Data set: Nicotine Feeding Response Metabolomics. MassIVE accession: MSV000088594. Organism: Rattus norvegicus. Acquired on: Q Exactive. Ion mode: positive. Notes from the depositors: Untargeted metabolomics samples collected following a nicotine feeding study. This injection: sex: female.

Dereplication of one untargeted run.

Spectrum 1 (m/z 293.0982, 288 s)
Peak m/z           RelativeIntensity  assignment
74.0603            2.7                C3H8NO+
86.0601            6.0                C4H8NO+
88.0394            4.8                C3H6NO2+
102.0551           2.7                C4H8NO2+ (loss of C6H9NO6)
114.0552           6.5                C5H8NO2+ (loss of C5H9NO6)
132.0659           63.9               C5H10NO3+ (loss of C5H7NO5)
133.0691           3.8
160.0605           100.0              C6H10NO4+ (piece *CCN(CC(=O)O)CC(=O)O)
161.0638           7.5
247.0926           2.2                C9H15N2O6+ (loss of CH2O2)
293.0981           10.3               precursor
Interpretation: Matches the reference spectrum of EDTA. Formula C10H16N2O8, ion [M+H]+, structure O=C(O)CN(CCN(CC(=O)O)CC(=O)O)CC(=O)O. (Organic acids and derivatives > Carboxylic acids and derivatives)

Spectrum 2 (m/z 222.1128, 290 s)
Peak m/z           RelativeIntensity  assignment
58.0656            59.1               C3H8N+ (loss of C9H8O3)
91.0543            21.4               C7H7+ (loss of C5H9NO3)
93.0700            17.5               C7H9+ (loss of C5H7NO3)
113.9640           41.6
119.0494           58.3               C8H7O+ (loss of C4H9NO2)
121.0651           13.9               C8H9O+ (loss of C4H7NO2)
135.0445           14.6               C8H7O2+ (loss of C4H9NO)
141.9590           42.6
155.9749           20.0
159.9693           27.8
165.0549           24.1               C9H9O3+ (loss of C3H7N)
178.1230           56.4               C11H16NO+ (loss of CO2)
200.9729           16.8
222.1127           100.0              precursor
Interpretation: Ion formula C12H16NO3+; adduct and structure open.

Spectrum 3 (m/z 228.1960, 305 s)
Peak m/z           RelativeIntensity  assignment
67.0546            22.4               C5H7+ (loss of C8H19NO2)
69.0702            23.7               C5H9+ (loss of C8H17NO2)
81.0700            40.6               C6H9+ (loss of C7H17NO2)
83.0856            37.4               C6H11+ (loss of C7H15NO2)
95.0856            100.0              C7H11+ (loss of C6H15NO2)
97.1013            29.2               C7H13+ (loss of C6H13NO2)
109.1013           67.5               C8H13+ (loss of C5H13NO2)
119.0859           22.2               C9H11+ (loss of C4H15NO2)
119.9754           24.8
133.1014           20.5               C10H13+ (loss of C3H13NO2)
137.0965           24.9
163.9650           35.4
175.1485           60.9               C13H19+ (loss of 2 H2O + NH3)
193.1591           30.0               C13H21O+ (loss of H2O + NH3)
Interpretation: Ion formula C13H26NO2+; adduct and structure open. Likely class: Fatty Acyls.

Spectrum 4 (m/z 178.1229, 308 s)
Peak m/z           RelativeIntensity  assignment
58.0656            26.8               C3H8N+ (loss of C8H8O)
59.0496            5.9                C3H7O+ (loss of C8H9N)
88.0217            11.3
91.0543            14.5               C7H7+ (loss of C4H9NO)
102.0551           12.6
113.9640           8.5
119.0493           49.1               C8H7O+ (loss of C3H9N)
121.0651           10.6               C8H9O+ (loss of C3H7N)
121.1013           5.6                C9H13+ (loss of C2H3NO)
137.0964           10.5               C9H13O+ (loss of C2H3N)
152.0305           4.5
155.9747           4.8
156.0290           5.2
178.1230           100.0              precursor
Interpretation: Ion formula C11H16NO+; adduct and structure open.
Structure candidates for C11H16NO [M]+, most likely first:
(2-formylphenyl)methyl-trimethylazanium, C[N+](C)(C)Cc1ccccc1C=O 0.08
[(E)-2-(4-hydroxyphenyl)ethenyl]-trimethylazanium, C[N+](C)(C)C=Cc1ccc(O)cc1 0.05
none of these 0.87

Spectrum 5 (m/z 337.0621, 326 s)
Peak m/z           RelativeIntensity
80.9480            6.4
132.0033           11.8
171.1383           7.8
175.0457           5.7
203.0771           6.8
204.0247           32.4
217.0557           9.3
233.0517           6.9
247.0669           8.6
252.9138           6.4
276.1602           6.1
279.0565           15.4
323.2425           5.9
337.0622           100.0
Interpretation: Not annotated.

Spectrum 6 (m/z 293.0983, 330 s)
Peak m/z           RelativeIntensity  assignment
74.0603            2.9                C3H8NO+
86.0602            5.4                C4H8NO+
88.0394            4.8                C3H6NO2+
90.9767            5.9
102.0551           3.1                C4H8NO2+ (loss of C6H9NO6)
114.0552           6.9                C5H8NO2+ (loss of C5H9NO6)
132.0659           66.8               C5H10NO3+ (loss of C5H7NO5)
133.0692           3.9
160.0606           100.0              C6H10NO4+ (piece *CCN(CC(=O)O)CC(=O)O)
161.0639           7.4
247.0927           2.2                C9H15N2O6+ (loss of CH2O2)
293.0981           10.5               precursor
Interpretation: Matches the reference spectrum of EDTA. Formula C10H16N2O8, ion [M+H]+, structure O=C(O)CN(CCN(CC(=O)O)CC(=O)O)CC(=O)O. Compound class: Organic acids and derivatives / Carboxylic acids and derivatives.

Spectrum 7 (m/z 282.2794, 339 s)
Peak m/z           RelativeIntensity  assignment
55.0548            7.2                C4H7+
57.0704            17.4               C4H9+
60.0449            21.7               C2H6NO+
69.0702            29.1               C5H9+
71.0859            7.3                C5H11+
83.0857            33.2               C6H11+ (loss of C12H25NO)
85.1014            8.9                C6H13+ (loss of C12H23NO)
90.9767            7.2
97.1012            24.4               C7H13+ (loss of C11H23NO)
109.1014           10.6               C8H13+ (loss of C10H23NO)
111.1169           9.1                C8H15+ (loss of C10H21NO)
149.0964           6.1
240.2690           24.5               C16H34N+ (loss of C2H2O)
282.2793           100.0              precursor
Interpretation: Ion formula C18H36NO+; adduct and structure open.
Structure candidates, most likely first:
N-[(E)-hexadec-2-enyl]acetamide, CCCCCCCCCCCCCC=CCNC(C)=O as [M+H]+ 0.38
N-[(2S,3R)-3-hydroxyhexadecan-2-yl]acetamide, CCCCCCCCCCCCCC(O)C(C)NC(C)=O as [M+H-H2O]+ 0.08
none of these 0.54

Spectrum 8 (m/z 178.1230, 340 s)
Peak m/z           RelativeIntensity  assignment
58.0656            25.1               C3H8N+ (loss of C8H8O)
73.0288            6.3
88.0219            9.0
91.0544            19.3               C7H7+ (loss of C4H9NO)
102.0551           8.1
105.0701           7.8                C8H9+ (loss of C3H7NO)
113.9641           12.0
119.0494           54.5               C8H7O+ (loss of C3H9N)
121.0653           17.2               C8H9O+ (loss of C3H7N)
131.9746           6.8
137.0969           9.3                C9H13O+ (loss of C2H3N)
144.8401           6.2
155.9751           5.1
178.1229           100.0              precursor
Interpretation: Ion formula C11H16NO+; adduct and structure open.
Structure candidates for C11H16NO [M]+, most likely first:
(2-formylphenyl)methyl-trimethylazanium, C[N+](C)(C)Cc1ccccc1C=O 0.19
[(E)-2-(4-hydroxyphenyl)ethenyl]-trimethylazanium, C[N+](C)(C)C=Cc1ccc(O)cc1 0.09
(3-formylphenyl)methyl-trimethylazanium, C[N+](C)(C)Cc1cccc(C=O)c1 0.05
trimethyl(phenacyl)azanium, C[N+](C)(C)CC(=O)c1ccccc1 0.04
none of these 0.63

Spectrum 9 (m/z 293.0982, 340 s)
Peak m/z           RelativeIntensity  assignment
74.0603            2.6                C3H8NO+
80.9480            3.2
86.0602            4.6                C4H8NO+
88.0394            4.6                C3H6NO2+
90.9767            10.3
102.0552           2.3                C4H8NO2+ (loss of C6H9NO6)
114.0552           6.4                C5H8NO2+ (loss of C5H9NO6)
132.0658           60.8               C5H10NO3+ (loss of C5H7NO5)
133.0691           3.4
158.9642           3.9
160.0605           100.0              C6H10NO4+ (piece *CCN(CC(=O)O)CC(=O)O)
161.0638           7.4
247.0924           2.2                C9H15N2O6+ (loss of CH2O2)
293.0980           9.9                precursor
Interpretation: Level 2: EDTA | C10H16N2O8 | [M+H]+ | O=C(O)CN(CCN(CC(=O)O)CC(=O)O)CC(=O)O Stereochemistry is not determined. Class: Carboxylic acids and derivatives.

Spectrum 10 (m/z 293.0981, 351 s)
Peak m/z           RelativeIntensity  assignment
74.0603            2.8                C3H8NO+
80.9480            4.0
86.0602            6.5                C4H8NO+
88.0394            4.0                C3H6NO2+
90.9768            16.5
102.0552           3.2                C4H8NO2+ (loss of C6H9NO6)
114.0552           5.2                C5H8NO2+ (loss of C5H9NO6)
132.0659           61.7               C5H10NO3+ (loss of C5H7NO5)
133.0691           3.1
158.9643           5.1
160.0606           100.0              C6H10NO4+ (piece *CCN(CC(=O)O)CC(=O)O)
161.0639           7.2
253.0813           2.3
293.0984           8.8                precursor
Interpretation: [M+H]+, C10H16N2O8, O=C(O)CN(CCN(CC(=O)O)CC(=O)O)CC(=O)O, EDTA [level 2]. Compound class: Organic acids and derivatives / Carboxylic acids and derivatives.

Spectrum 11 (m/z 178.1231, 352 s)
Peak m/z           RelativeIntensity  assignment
58.0656            20.1               C3H8N+ (loss of C8H8O)
59.0496            5.3                C3H7O+ (loss of C8H9N)
64.9778            5.7
73.0288            8.6
76.0906            4.8
88.0216            13.9
91.0543            13.2               C7H7+ (loss of C4H9NO)
93.0089            4.5
113.9640           11.0
119.0495           38.4               C8H7O+ (loss of C3H9N)
121.0652           10.5               C8H9O+ (loss of C3H7N)
131.9745           6.4
137.0964           10.3               C9H13O+ (loss of C2H3N)
178.1230           100.0              precursor
Interpretation: Ion formula C11H16NO+; adduct and structure open.
Structure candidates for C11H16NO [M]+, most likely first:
trimethyl(phenacyl)azanium, C[N+](C)(C)CC(=O)c1ccccc1 0.30
(2-formylphenyl)methyl-trimethylazanium, C[N+](C)(C)Cc1ccccc1C=O 0.23
(3-formylphenyl)methyl-trimethylazanium, C[N+](C)(C)Cc1cccc(C=O)c1 0.08
(4-formylphenyl)methyl-trimethylazanium, C[N+](C)(C)Cc1ccc(C=O)cc1 0.05
none of these 0.34

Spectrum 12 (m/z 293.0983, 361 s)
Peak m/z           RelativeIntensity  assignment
74.0603            2.9                C3H8NO+
80.9481            9.0
86.0602            5.9                C4H8NO+
88.0395            5.3                C3H6NO2+
90.9767            28.9
114.0553           8.4                C5H8NO2+ (loss of C5H9NO6)
132.0659           61.1               C5H10NO3+ (loss of C5H7NO5)
133.0694           3.2
157.0497           2.2
158.9642           11.4
160.0606           100.0              C6H10NO4+ (piece *CCN(CC(=O)O)CC(=O)O)
161.0639           5.7
226.9514           2.3
293.0977           9.7                precursor
Interpretation: Putatively EDTA (C10H16N2O8, [M+H]+): O=C(O)CN(CCN(CC(=O)O)CC(=O)O)CC(=O)O. Belongs to Organic acids and derivatives > Carboxylic acids and derivatives.

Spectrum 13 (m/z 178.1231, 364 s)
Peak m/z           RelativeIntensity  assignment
58.0657            18.1               C3H8N+ (loss of C8H8O)
73.0287            4.3
88.0217            17.2
91.0543            14.5               C7H7+ (loss of C4H9NO)
100.0380           4.0
113.9639           7.2
118.0186           4.1
119.0494           40.6               C8H7O+ (loss of C3H9N)
121.0652           9.1                C8H9O+ (loss of C3H7N)
125.0124           4.5
137.0965           7.3                C9H13O+ (loss of C2H3N)
155.9752           5.8
178.1230           100.0              precursor
Interpretation: Ion formula C11H16NO+; adduct and structure open.
Structure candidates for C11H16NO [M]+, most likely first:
(3-formylphenyl)methyl-trimethylazanium, C[N+](C)(C)Cc1cccc(C=O)c1 0.33
(2-formylphenyl)methyl-trimethylazanium, C[N+](C)(C)Cc1ccccc1C=O 0.27
trimethyl(phenacyl)azanium, C[N+](C)(C)CC(=O)c1ccccc1 0.16
(4-formylphenyl)methyl-trimethylazanium, C[N+](C)(C)Cc1ccc(C=O)cc1 0.04
none of these 0.20

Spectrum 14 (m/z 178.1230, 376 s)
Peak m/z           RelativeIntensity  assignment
58.0657            20.7               C3H8N+ (loss of C8H8O)
59.0735            5.5
73.0288            7.8
88.0217            20.1
91.0543            15.6               C7H7+ (loss of C4H9NO)
102.0550           5.5
113.9640           14.5
116.0531           9.8
119.0495           40.7               C8H7O+ (loss of C3H9N)
121.0651           11.2               C8H9O+ (loss of C3H7N)
131.9745           7.5
137.0964           12.1               C9H13O+ (loss of C2H3N)
155.9748           7.5
178.1230           100.0              precursor
Interpretation: Ion formula C11H16NO+; adduct and structure open.
Structure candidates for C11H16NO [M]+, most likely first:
trimethyl(phenacyl)azanium, C[N+](C)(C)CC(=O)c1ccccc1 0.26
(2-formylphenyl)methyl-trimethylazanium, C[N+](C)(C)Cc1ccccc1C=O 0.20
(3-formylphenyl)methyl-trimethylazanium, C[N+](C)(C)Cc1cccc(C=O)c1 0.13
[(E)-2-(4-hydroxyphenyl)ethenyl]-trimethylazanium, C[N+](C)(C)C=Cc1ccc(O)cc1 0.12
(4-formylphenyl)methyl-trimethylazanium, C[N+](C)(C)Cc1ccc(C=O)cc1 0.05
none of these 0.24

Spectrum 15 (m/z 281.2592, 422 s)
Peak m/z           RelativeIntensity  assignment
57.0704            11.1               C4H9+
60.0449            8.5                C2H6NO+
69.0702            16.2               C5H9+
83.0857            12.9               C6H11+ (loss of C11H22N2O)
90.9766            17.4
97.1013            11.2               C7H13+ (loss of C10H20N2O)
109.1013           8.8                C8H13+ (loss of C9H20N2O)
111.1169           9.4                C8H15+ (loss of C9H18N2O)
116.0532           8.4
183.1497           24.2               C10H19N2O+ (loss of C7H14)
225.1022           16.6
239.1180           13.4
240.2686           12.6
281.2588           100.0              precursor
Interpretation: Ion formula C17H33N2O+; adduct and structure open. This ion alone may not settle the call.

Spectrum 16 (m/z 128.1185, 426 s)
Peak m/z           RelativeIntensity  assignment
58.0657            9.9                C3H8N+ (loss of C3H6N2)
59.0608            25.7               C2H7N2+ (loss of C4H7N)
60.0449            17.8
70.0655            40.4               C4H8N+ (loss of C2H6N2)
82.0654            6.1                C5H8N+ (loss of CH6N2)
83.0605            13.1               C4H7N2+ (loss of C2H7N)
85.0762            27.5               C4H9N2+ (loss of C2H5N)
86.0602            14.5
87.0918            9.7                C4H11N2+ (loss of C2H3N)
91.8915            7.0
111.0553           6.2
111.0919           100.0              C6H11N2+ (loss of NH3)
112.0953           6.7
128.1185           14.7               precursor
Interpretation: Ion formula C6H14N3+; adduct and structure open.
Structure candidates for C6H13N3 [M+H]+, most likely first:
2-(2-methyl-4,5-dihydroimidazol-1-yl)ethanamine, CC1=NCCN1CCN 0.10
none of these 0.90

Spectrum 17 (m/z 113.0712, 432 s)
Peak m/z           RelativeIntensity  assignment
54.0343            2.8                C3H4N+ (loss of C2H5NO)
56.0500            2.9                C3H6N+ (loss of C2H3NO)
58.0657            6.3                C3H8N+ (loss of C2HNO)
69.0451            42.7               C3H5N2+ (loss of C2H4O)
70.0655            10.2               C4H8N+ (loss of HNCO)
71.0607            4.5                C3H7N2+ (loss of C2H2O)
72.0811            5.5
83.0605            12.8               C4H7N2+ (loss of CH2O)
91.0574            3.3
95.0605            13.1               C5H7N2+ (loss of H2O)
96.0809            7.0
97.0761            2.7
98.0074            2.6
113.0712           100.0              precursor
Interpretation: C5H9N2O+; most likely C5H8N2O as [M+H]+. No structure assigned.
Structure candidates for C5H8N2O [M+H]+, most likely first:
OCCn1ccnc1 0.19
none of these 0.81

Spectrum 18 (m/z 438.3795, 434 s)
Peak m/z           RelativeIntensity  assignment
57.0704            3.3
71.0858            2.6
85.1013            3.2
89.0598            100.0
90.0631            4.6
90.9767            4.7
130.0868           2.3
133.0863           56.4
134.0893           3.8
151.0969           3.8
177.1126           9.0
239.1491           72.6               C10H23O6+ (loss of C13H29N)
240.1525           9.0
357.1488           2.8
Interpretation: C23H52NO6+; most likely C23H48O6 as [M+NH4]+. No structure assigned. Likely class: Organooxygen compounds.
Structure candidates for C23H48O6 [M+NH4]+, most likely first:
2-[2-[2-[2-(2-tridecoxyethoxy)ethoxy]ethoxy]ethoxy]ethanol, CCCCCCCCCCCCCOCCOCCOCCOCCOCCO 0.13
CCCCCCCCCCCC(C)OCCOCCOCCOCCOCCO (in silico) 0.08
CCCCCCCC(CCCCC)OCCOCCOCCOCCOCCO 0.03
none of these 0.76

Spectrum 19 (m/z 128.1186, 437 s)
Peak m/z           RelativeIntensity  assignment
58.0656            5.2                C3H8N+ (loss of C3H6N2)
59.0609            26.6               C2H7N2+ (loss of C4H7N)
60.0449            22.5
68.0498            3.0
70.0655            40.4               C4H8N+ (loss of C2H6N2)
83.0606            11.9               C4H7N2+ (loss of C2H7N)
85.0762            28.5               C4H9N2+ (loss of C2H5N)
86.0602            8.1
87.0918            3.8
88.0759            3.2
111.0555           4.1
111.0919           100.0              C6H11N2+ (loss of NH3)
112.0952           9.3
128.1185           11.7               precursor
Interpretation: Ion formula C6H14N3+; adduct and structure open.
Structure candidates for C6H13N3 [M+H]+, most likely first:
2-(2-methyl-4,5-dihydroimidazol-1-yl)ethanamine, CC1=NCCN1CCN 0.10
none of these 0.90

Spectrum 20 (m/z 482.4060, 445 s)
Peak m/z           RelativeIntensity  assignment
57.0705            4.2                C4H9+
69.0603            3.6
87.0445            4.5                C4H7O2+
89.0598            100.0
89.9957            3.6
90.0635            4.2
90.9768            5.8
98.8958            3.7
128.0723           3.4
133.0863           64.4
177.1132           13.7
193.8973           4.2
283.1755           43.2               C12H27O7+ (loss of C13H29N)
284.1796           10.4
Interpretation: C25H56NO7+; most likely C25H52O7 as [M+NH4]+. No structure assigned. Likely class: Organooxygen compounds.
Structure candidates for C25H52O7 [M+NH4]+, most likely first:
CCCCCCCCCCCCCOCCOCCOCCOCCOCCOCCO 0.28
CCCCCCCCCCCC(C)OCCOCCOCCOCCOCCOCCO (in silico) 0.06
none of these 0.66

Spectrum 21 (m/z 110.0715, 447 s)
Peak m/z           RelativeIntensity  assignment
56.0500            1.0                C3H6N+ (loss of C2H2N2)
67.0295            1.0                C3H3N2+ (loss of C2H5N)
68.0499            8.8                C4H6N+ (loss of CH2N2)
69.0451            24.4               C3H5N2+ (loss of C2H3N)
70.0655            11.5               C4H8N+ (loss of CN2)
82.0653            1.2
83.0606            4.6                C4H7N2+ (loss of HCN)
87.0042            3.7
88.0043            6.3
93.0449            3.4                C5H5N2+ (loss of NH3)
94.0653            1.7
96.0556            1.8                C4H6N3+ (loss of CH2)
97.0097            3.9
110.0715           100.0              precursor
Interpretation: Ion formula C5H8N3+; adduct and structure open.

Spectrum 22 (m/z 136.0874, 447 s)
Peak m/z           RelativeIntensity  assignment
55.0296            7.2                C2H3N2+ (loss of C5H7N)
55.0422            8.2
68.0499            35.6               C4H6N+ (loss of C3H4N2)
69.0450            7.1                C3H5N2+ (loss of C4H5N)
83.0606            8.8                C4H7N2+ (loss of C3H3N)
95.0604            43.4               C5H7N2+ (loss of C2H3N)
96.0557            43.2               C4H6N3+ (loss of C3H4)
96.0682            27.6
96.9953            14.3
109.0762           36.6               C6H9N2+ (loss of HCN)
110.0715           17.1               C5H8N3+ (loss of C2H2)
111.0555           39.5
120.0479           35.5
136.0874           100.0              precursor
Interpretation: Ion formula C7H10N3+; adduct and structure open.

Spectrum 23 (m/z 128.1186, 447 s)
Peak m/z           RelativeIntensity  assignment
58.0657            2.7
59.0609            25.3               C2H7N2+ (loss of C4H7N)
60.0449            20.3
68.0498            2.8
70.0655            42.7               C4H8N+ (loss of C2H6N2)
71.0688            2.2
83.0605            10.4               C4H7N2+ (loss of C2H7N)
84.0809            2.3
85.0762            32.4               C4H9N2+ (loss of C2H5N)
86.0602            3.2
87.0918            3.5
111.0919           100.0              C6H11N2+ (loss of NH3)
112.0952           8.6
128.1185           14.4               precursor
Interpretation: Ion formula C6H14N3+; adduct and structure open.
Structure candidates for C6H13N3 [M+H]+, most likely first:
2-(2-methyl-4,5-dihydroimidazol-1-yl)ethanamine, CC1=NCCN1CCN 0.10
none of these 0.90

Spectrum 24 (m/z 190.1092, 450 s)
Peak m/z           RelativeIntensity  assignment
67.0295            16.2               C3H3N2+ (loss of C6H9N3)
80.0497            15.3               C5H6N+ (loss of C4H6N4)
107.0604           26.9               C6H7N2+ (loss of C3H5N3)
108.9045           34.2
110.0715           15.5               C5H8N3+ (loss of C4H4N2)
122.0716           18.8               C6H8N3+ (loss of C3H4N2)
124.0874           15.5               C6H10N3+ (loss of C3H2N2)
148.0873           31.9               C8H10N3+ (loss of CH2N2)
149.0825           100.0              C7H9N4+ (loss of C2H3N)
149.9313           34.3
150.0907           23.3               C7H10N4+•
151.0981           17.2               C7H11N4+ (loss of C2HN)
173.0826           24.3               C9H9N4+ (loss of NH3)
190.1092           61.4               precursor
Interpretation: Ion formula C9H12N5+; adduct and structure open.

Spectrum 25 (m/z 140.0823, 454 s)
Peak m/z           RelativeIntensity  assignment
59.0609            8.6                C2H7N2+ (loss of C4H3NO)
74.0967            23.5
81.0449            6.8                C4H5N2+ (loss of C2H5NO)
95.0605            16.3               C5H7N2+ (loss of CH3NO)
96.9953            12.2
97.0762            6.2                C5H9N2+ (loss of HNCO)
98.0714            100.0              C4H8N3+ (loss of C2H2O)
99.0554            14.5               C4H7N2O+ (loss of C2H3N)
99.0918            11.2
100.0506           9.6                C3H6N3O+ (loss of C3H4)
116.9721           13.1
122.0435           30.7
122.0715           45.4               C6H8N3+ (loss of H2O)
140.0823           34.9               precursor
Interpretation: C6H10N3O+; most likely C6H9N3O as [M+H]+. No structure assigned.

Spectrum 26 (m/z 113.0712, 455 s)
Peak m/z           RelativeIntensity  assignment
54.0344            5.7                C3H4N+ (loss of C2H5NO)
56.0500            4.3                C3H6N+ (loss of C2H3NO)
58.0657            4.8                C3H8N+ (loss of C2HNO)
68.0499            4.4                C4H6N+ (loss of CH3NO)
69.0451            38.0               C3H5N2+ (loss of C2H4O)
70.0655            23.5               C4H8N+ (loss of HNCO)
71.0607            14.6               C3H7N2+ (loss of C2H2O)
72.0811            8.2
83.0605            42.1               C4H7N2+ (loss of CH2O)
85.0762            5.8                C4H9N2+ (loss of CO)
95.0605            21.0               C5H7N2+ (loss of H2O)
96.0808            14.4
97.0762            9.1
113.0711           100.0              precursor
Interpretation: C5H9N2O+; most likely C5H8N2O as [M+H]+. No structure assigned.

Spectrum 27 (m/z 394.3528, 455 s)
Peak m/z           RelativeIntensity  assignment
57.0705            3.5
69.0705            4.0                C5H9+
71.0859            5.1                C5H11+
80.9340            3.4
89.0598            87.2
90.9769            13.1
107.0705           4.6                C4H11O3+
114.1051           3.6
133.0863           41.2
151.0969           5.8                C6H15O4+
177.1127           4.6
195.1233           100.0              C8H19O5+ (loss of C13H29N)
196.1271           11.6
235.8500           3.6
Interpretation: C21H48NO5+; most likely C21H44O5 as [M+NH4]+. No structure assigned. Likely class: Organooxygen compounds.
Structure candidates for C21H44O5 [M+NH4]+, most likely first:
2-[2-[2-(2-tridecoxyethoxy)ethoxy]ethoxy]ethanol, CCCCCCCCCCCCCOCCOCCOCCOCCO 0.13
2-[2-[2-(2-tridecan-7-yloxyethoxy)ethoxy]ethoxy]ethanol, CCCCCCC(CCCCCC)OCCOCCOCCOCCO 0.06
CCCCCCCCCCCC(C)OCCOCCOCCOCCO (in silico) 0.04
none of these 0.77

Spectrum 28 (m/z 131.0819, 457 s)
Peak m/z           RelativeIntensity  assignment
59.0609            17.0               C2H7N2+ (loss of C3H4O2)
60.0449            46.4               C2H6NO+ (loss of C3H5NO)
62.9295            43.5
71.0496            11.4               C4H7O+ (loss of CH4N2O)
72.0811            36.1               C4H10N+ (loss of CHNO2)
85.0762            100.0              C4H9N2+ (loss of CH2O2)
86.0966            15.9
88.0044            32.8
88.0759            14.4               C4H10NO+ (loss of HNCO)
89.0021            13.5
97.0097            23.3
115.9644           17.0
121.9664           39.6
131.0818           13.7               precursor
Interpretation: C5H11N2O2+; most likely C5H10N2O2 as [M+H]+. No structure assigned.

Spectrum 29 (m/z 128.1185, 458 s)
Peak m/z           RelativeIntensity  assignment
58.0656            2.7
59.0609            37.0               C2H7N2+ (loss of C4H7N)
60.0449            23.7
70.0655            50.0               C4H8N+ (loss of C2H6N2)
72.0811            2.6
83.0605            15.8               C4H7N2+ (loss of C2H7N)
84.0809            2.5
85.0762            39.5               C4H9N2+ (loss of C2H5N)
86.0602            3.1
87.0918            2.9
101.0712           2.6
111.0919           100.0              C6H11N2+ (loss of NH3)
112.0952           7.0
128.1185           14.8               precursor
Interpretation: Ion formula C6H14N3+; adduct and structure open.
Structure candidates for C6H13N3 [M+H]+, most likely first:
2-(2-methyl-4,5-dihydroimidazol-1-yl)ethanamine, CC1=NCCN1CCN 0.10
none of these 0.90

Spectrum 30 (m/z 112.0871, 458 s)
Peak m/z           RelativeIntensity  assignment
54.0344            5.4                C3H4N+ (loss of C2H6N2)
56.0500            2.2                C3H6N+ (loss of C2H4N2)
58.0656            3.9                C3H8N+ (loss of C2H2N2)
68.0498            5.5                C4H6N+ (loss of CH4N2)
69.0451            21.4               C3H5N2+ (loss of C2H5N)
70.0655            25.5               C4H8N+ (loss of CH2N2)
71.0607            16.1               C3H7N2+ (loss of C2H3N)
72.0811            2.3                C4H10N+ (loss of CN2)
83.0606            29.2               C4H7N2+ (loss of CH3N)
85.0762            9.8                C4H9N2+ (loss of HCN)
95.0605            17.2               C5H7N2+ (loss of NH3)
96.0808            8.6
110.0715           2.2
112.0871           100.0              precursor
Interpretation: Ion formula C5H10N3+; adduct and structure open.

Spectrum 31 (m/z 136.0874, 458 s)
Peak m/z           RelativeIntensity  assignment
55.0296            12.6               C2H3N2+ (loss of C5H7N)
55.0422            9.5
68.0498            29.7               C4H6N+ (loss of C3H4N2)
69.0450            8.6                C3H5N2+ (loss of C4H5N)
83.0605            8.6                C4H7N2+ (loss of C3H3N)
95.0604            56.1               C5H7N2+ (loss of C2H3N)
96.0557            52.4               C4H6N3+ (loss of C3H4)
96.0683            22.4
109.0762           37.6               C6H9N2+ (loss of HCN)
110.0715           16.8               C5H8N3+ (loss of C2H2)
111.0555           24.8
120.0479           18.2
134.0716           8.4
136.0874           100.0              precursor
Interpretation: Ion formula C7H10N3+; adduct and structure open.

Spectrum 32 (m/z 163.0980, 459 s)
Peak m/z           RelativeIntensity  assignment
54.0344            31.7               C3H4N+ (loss of C5H7N3)
81.0449            40.6               C4H5N2+ (loss of C4H6N2)
82.0527            37.9
95.0604            12.9               C5H7N2+ (loss of C3H4N2)
97.0762            15.6               C5H9N2+ (loss of C3H2N2)
121.0637           9.5
121.0763           7.3                C7H9N2+ (loss of CH2N2)
122.0715           100.0              C6H8N3+ (loss of C2H3N)
123.0668           10.3               C5H7N4+ (loss of C3H4)
123.0793           45.0               C6H9N3+•
124.0872           8.0                C6H10N3+ (loss of C2HN)
136.0874           26.3               C7H10N3+ (loss of HCN)
140.0822           16.0
163.0980           94.3               precursor
Interpretation: Ion formula C8H11N4+; adduct and structure open.

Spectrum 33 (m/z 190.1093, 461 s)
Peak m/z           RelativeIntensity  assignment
67.0295            24.7               C3H3N2+ (loss of C6H9N3)
80.0497            14.3               C5H6N+ (loss of C4H6N4)
107.0605           23.3               C6H7N2+ (loss of C3H5N3)
108.0557           19.4               C5H6N3+ (loss of C4H6N2)
108.9046           17.6
110.0715           17.7               C5H8N3+ (loss of C4H4N2)
122.0716           24.6               C6H8N3+ (loss of C3H4N2)
124.0873           14.1               C6H10N3+ (loss of C3H2N2)
148.0873           28.1               C8H10N3+ (loss of CH2N2)
149.0825           100.0              C7H9N4+ (loss of C2H3N)
149.9309           14.1
150.0904           21.3               C7H10N4+•
173.0825           19.5               C9H9N4+ (loss of NH3)
190.1093           57.5               precursor
Interpretation: Ion formula C9H12N5+; adduct and structure open.
